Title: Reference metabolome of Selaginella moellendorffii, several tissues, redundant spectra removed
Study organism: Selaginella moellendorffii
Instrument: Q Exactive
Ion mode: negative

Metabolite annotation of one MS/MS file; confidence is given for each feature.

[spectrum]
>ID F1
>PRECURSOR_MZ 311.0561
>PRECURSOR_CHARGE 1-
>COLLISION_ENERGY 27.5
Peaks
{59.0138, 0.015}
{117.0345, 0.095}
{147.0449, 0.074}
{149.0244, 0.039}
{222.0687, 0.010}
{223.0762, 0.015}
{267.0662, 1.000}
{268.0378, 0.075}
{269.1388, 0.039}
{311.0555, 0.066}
Likely formula C17H12O6 ([M-H]-, ion C17H11O6-). Likely class: Flavonoids.
Chance of each structure for C17H12O6 [M-H]-: 5-carboxymethyl-4',7-dihydroxyflavone, O=C(O)Cc1cc(O)cc2oc(-c3ccc(O)cc3)cc(=O)c12 0.32; other 0.68
Peak assignments: 311.0555 = C17H11O6- (precursor); 267.0662 = C16H11O4- loss of CO2; 147.0449 = C9H7O2- loss of C8H4O4; 117.0345 = C8H5O- loss of C9H6O5

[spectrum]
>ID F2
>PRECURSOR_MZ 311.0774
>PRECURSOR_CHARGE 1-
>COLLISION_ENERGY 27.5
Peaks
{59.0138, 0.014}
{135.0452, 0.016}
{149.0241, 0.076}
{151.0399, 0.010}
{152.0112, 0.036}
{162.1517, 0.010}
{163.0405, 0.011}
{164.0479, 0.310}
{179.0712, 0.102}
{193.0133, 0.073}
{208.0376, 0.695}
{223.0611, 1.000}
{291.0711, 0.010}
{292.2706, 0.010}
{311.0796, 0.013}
Likely formula C14H16O8 ([M-H]-, ion C14H15O8-).
Chance of each structure for C14H16O8 [M-H]-: COc1cc(C=CC(=O)O)cc(OC)c1OC(=O)C(O)CO (in silico) 0.10; COc1cc(C=CC(=O)OCC(O)C(=O)O)cc(OC)c1O (in silico) 0.03; other 0.87
Peak assignments: 311.0796 = C14H15O8- (precursor); 223.0611 = C11H11O5- loss of C3H4O3; 208.0376 = C10H8O5-•; 179.0712 = C10H11O3- loss of C4H4O5; 164.0479 = C9H8O3-•; 149.0241 = C8H5O3- loss of C6H10O5

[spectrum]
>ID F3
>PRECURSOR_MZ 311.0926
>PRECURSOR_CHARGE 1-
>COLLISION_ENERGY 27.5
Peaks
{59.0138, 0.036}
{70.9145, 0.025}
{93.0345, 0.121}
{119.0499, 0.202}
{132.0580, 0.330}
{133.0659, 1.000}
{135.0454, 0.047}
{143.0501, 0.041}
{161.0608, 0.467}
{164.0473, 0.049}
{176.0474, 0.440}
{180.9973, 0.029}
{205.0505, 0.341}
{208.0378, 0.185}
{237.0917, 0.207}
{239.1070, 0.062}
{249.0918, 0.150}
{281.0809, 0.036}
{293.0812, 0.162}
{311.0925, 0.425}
Likely formula C18H16O5 ([M-H]-, ion C18H15O5-).
Chance of each structure for C18H16O5 [M-H]-: O=C(O)C=Cc1ccc2c(c1)C(CO)C(c1ccc(O)cc1)O2 (in silico) 0.21; other 0.79
Peak assignments: 311.0925 = C18H15O5- (precursor); 249.0918 = C17H13O2- loss of CH2O3; 237.0917 = C16H13O2- loss of C2H2O3; 208.0378 = C10H8O5-•; 205.0505 = C11H9O4- loss of C7H6O; 176.0474 = C10H8O3-•; 161.0608 = C10H9O2- loss of C8H6O3; 143.0501 = C10H7O- loss of C8H8O4; 135.0454 = C8H7O2- loss of C10H8O3; 133.0659 = C9H9O- loss of C9H6O4; 132.0580 = C9H8O-•; 119.0499 = C8H7O- loss of C10H8O4; 93.0345 = C6H5O-

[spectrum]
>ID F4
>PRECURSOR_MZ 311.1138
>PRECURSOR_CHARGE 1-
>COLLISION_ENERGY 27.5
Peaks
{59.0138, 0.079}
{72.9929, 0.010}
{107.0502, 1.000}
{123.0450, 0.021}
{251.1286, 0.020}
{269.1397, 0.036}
Likely formula C15H20O7 ([M-H]-, ion C15H19O7-).
Chance of each structure for C15H20O7 [M-H]-: CC(=O)OC1C(O)OC(CO)C(O)C1OCc1ccccc1 0.11; other 0.89
Peak assignments: 107.0502 = C7H7O-; 59.0138 = C2H3O2-

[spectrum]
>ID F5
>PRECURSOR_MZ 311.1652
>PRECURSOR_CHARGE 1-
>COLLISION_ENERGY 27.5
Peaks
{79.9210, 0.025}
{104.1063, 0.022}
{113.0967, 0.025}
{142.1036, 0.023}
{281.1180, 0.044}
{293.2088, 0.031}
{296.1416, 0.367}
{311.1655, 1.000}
Likely formula C20H24O3 ([M-H]-, ion C20H23O3-).
Peak assignments: 311.1655 = C20H23O3- (precursor); 296.1416 = C19H20O3-•; 281.1180 = C18H17O3- loss of C2H6; 113.0967 = C7H13O- loss of C13H10O2

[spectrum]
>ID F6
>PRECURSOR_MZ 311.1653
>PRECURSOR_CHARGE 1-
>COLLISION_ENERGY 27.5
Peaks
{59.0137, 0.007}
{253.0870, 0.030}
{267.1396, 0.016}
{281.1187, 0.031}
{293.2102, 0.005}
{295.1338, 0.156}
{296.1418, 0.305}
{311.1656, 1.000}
Likely formula C20H24O3 ([M-H]-, ion C20H23O3-).
Peak assignments: 311.1656 = C20H23O3- (precursor); 296.1418 = C19H20O3-•; 295.1338 = C19H19O3- loss of CH4; 281.1187 = C18H17O3- loss of C2H6; 267.1396 = C18H19O2- loss of C2H4O; 253.0870 = C16H13O3- loss of C4H10

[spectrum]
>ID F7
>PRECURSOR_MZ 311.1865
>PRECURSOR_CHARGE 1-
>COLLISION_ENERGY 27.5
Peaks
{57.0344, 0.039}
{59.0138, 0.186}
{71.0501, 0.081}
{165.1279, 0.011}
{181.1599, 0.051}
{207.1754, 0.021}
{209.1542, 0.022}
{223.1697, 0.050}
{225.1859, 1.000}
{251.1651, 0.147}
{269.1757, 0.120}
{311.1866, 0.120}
Ion formula C17H27O5-; adduct and structure open.
Peak assignments: 311.1866 = C17H27O5- (precursor); 269.1757 = C15H25O4- loss of C2H2O; 251.1651 = C15H23O3- loss of C2H4O2; 225.1859 = C14H25O2- loss of C3H2O3; 181.1599 = C12H21O- loss of C5H6O4; 71.0501 = C4H7O-; 59.0138 = C2H3O2-

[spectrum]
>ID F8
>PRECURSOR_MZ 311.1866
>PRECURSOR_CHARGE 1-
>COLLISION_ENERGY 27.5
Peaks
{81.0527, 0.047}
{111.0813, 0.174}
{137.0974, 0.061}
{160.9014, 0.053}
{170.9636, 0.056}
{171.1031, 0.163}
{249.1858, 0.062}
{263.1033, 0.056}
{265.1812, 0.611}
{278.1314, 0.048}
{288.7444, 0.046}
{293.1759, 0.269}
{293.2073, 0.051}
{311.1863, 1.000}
Ion formula C17H27O5-; adduct and structure open.
Peak assignments: 311.1863 = C17H27O5- (precursor); 293.1759 = C17H25O4- loss of H2O; 265.1812 = C16H25O3- loss of CH2O2; 249.1858 = C16H25O2- loss of CH2O3; 171.1031 = C9H15O3- loss of C8H12O2; 137.0974 = C9H13O- loss of C8H14O4; 111.0813 = C7H11O-
